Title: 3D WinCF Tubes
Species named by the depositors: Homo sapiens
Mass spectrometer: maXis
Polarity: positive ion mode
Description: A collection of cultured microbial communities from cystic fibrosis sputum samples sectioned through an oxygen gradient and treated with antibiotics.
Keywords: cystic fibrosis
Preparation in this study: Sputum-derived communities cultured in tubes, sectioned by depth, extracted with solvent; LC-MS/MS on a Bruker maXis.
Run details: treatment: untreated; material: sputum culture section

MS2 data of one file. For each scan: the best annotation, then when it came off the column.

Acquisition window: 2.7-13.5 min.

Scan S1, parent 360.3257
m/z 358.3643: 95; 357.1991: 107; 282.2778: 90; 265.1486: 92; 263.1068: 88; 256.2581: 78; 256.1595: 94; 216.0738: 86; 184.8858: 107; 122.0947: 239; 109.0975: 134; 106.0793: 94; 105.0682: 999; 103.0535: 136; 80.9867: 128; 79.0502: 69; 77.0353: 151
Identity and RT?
Likely formula C24H41NO ([M+H]+, ion C24H42NO+). RT 9.44 min.
Structure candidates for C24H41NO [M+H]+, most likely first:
  C16 0 N-Acyl 2-phenylethylamine, CCCCCCCCCCCCCCCC(=O)NCCc1ccccc1 0.30
  N-[(4-methylphenyl)methyl]hexadecanamide, CCCCCCCCCCCCCCCC(=O)NCc1ccc(C)cc1 0.12
  something else 0.58
Peaks:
  103.0535 C8H7+
  105.0682 C8H9+
  122.0947 C8H12N+
  282.2778 C18H36NO+ (C6H6 lost)

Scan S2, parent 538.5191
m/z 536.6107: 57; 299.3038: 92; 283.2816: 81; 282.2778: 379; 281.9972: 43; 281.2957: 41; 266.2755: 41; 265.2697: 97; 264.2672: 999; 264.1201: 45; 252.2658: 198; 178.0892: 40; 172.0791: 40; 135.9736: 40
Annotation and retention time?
Fragments are those of a ceramide. Mass fits Cer 18:1;O2/16:0, C34H67NO3, as [M+H]+. RT 12.54 min.
Peaks:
  252.2658 C17H34N+
  264.2672 C18H34N+
  282.2778 C18H36NO+

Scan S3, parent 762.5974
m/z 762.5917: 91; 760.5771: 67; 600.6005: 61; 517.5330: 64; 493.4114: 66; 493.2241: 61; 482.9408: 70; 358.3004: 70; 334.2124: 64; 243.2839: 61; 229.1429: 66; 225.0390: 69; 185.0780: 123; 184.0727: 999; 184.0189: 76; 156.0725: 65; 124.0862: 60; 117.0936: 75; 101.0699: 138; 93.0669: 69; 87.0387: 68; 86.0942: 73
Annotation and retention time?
Level 3: PC 34:0 | C42H84NO8P | [M+H]+. RT 10.39 min.
Peaks:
  229.1429 C12H21O4+
  334.2124 C16H33NO4P+
  517.5330 C36H69O+
  600.6005 C41H78NO+ (CH7O7P lost)
  762.5917 C42H85NO8P+ (precursor)

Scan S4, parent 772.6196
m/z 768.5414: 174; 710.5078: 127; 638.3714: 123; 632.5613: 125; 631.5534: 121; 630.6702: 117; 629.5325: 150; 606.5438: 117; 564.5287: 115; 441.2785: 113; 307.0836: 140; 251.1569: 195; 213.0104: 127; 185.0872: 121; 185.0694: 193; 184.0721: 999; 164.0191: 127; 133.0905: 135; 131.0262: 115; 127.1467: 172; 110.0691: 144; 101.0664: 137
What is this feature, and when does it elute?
Level 3: PC O-36:2 | C44H86NO7P | [M+H]+. RT 10.34 min.
Peaks:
  127.1467 C9H19+
  606.5438 C38H72NO4+ (C6H15O3P lost)
  632.5613 C40H74NO4+ (C4H13O3P lost)

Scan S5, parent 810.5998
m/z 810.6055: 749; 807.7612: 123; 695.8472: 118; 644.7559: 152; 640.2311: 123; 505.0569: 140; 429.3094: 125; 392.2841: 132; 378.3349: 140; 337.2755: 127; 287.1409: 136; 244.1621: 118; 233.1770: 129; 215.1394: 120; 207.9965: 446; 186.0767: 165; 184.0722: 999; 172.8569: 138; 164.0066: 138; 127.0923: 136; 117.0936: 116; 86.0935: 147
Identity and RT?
[M+H]+ of PC 38:4, C46H84NO8P (rule-based lipid annotation). RT 10.34 min.
Peaks:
  378.3349 C24H44NO2+
  429.3094 C24H46O4P+
  810.6055 C46H85NO8P+ (precursor)

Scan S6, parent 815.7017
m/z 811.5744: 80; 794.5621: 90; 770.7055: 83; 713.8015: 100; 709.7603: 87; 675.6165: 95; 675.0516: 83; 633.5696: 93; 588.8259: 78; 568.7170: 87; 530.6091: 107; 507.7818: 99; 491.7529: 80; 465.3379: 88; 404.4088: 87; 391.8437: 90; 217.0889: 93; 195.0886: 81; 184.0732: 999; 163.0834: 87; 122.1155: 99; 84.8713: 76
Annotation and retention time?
[M+H]+ of SM 42:1;O2, C47H95N2O6P (rule-based lipid annotation). RT 13.49 min.
Peaks:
  195.0886 C6H16N2O3P+
  633.5696 C36H78N2O4P+ (C11H18O2 lost)

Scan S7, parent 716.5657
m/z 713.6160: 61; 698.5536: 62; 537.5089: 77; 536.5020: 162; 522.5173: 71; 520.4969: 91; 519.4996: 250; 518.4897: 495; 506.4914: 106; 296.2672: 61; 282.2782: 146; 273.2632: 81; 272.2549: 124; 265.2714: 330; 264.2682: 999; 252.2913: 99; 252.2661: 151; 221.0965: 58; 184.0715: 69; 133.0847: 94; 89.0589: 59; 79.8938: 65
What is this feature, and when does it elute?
Likely formula C40H77NO9 ([M+H]+, ion C40H78NO9+). Likely class: Sphingolipids. RT 10.67 min.
Peaks:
  221.0965 C16H13O+
  252.2661 C17H34N+
  264.2682 C18H34N+
  282.2782 C18H36NO+
  506.4914 C33H64NO2+
  518.4897 C34H64NO2+ (C6H14O7 lost)
  536.5020 C34H66NO3+ (C6H12O6 lost)
  698.5536 C40H76NO8+ (H2O lost)

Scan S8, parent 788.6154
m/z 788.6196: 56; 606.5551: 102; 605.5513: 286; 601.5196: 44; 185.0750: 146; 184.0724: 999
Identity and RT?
phosphatidylcholine; PC 36:1; C44H86NO8P; [M+H]+. Sum composition; the individual chains are not resolved. RT 10.31 min.
Peaks:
  605.5513 C39H73O4+ (C5H14NO4P lost)
  788.6196 C44H87NO8P+ (precursor)

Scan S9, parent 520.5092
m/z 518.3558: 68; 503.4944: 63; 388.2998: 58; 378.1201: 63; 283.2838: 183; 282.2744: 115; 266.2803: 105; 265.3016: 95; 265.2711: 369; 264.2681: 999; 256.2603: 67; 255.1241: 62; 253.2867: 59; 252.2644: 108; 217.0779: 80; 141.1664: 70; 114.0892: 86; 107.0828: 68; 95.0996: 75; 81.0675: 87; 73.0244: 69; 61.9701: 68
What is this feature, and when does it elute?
Head-group and chain ions give ceramide: Cer 18:1;O2/16:0, C34H67NO3, [M+H-H2O]+. RT 12.61 min.
Peaks:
  253.2867 C18H37+
  264.2681 C18H34N+
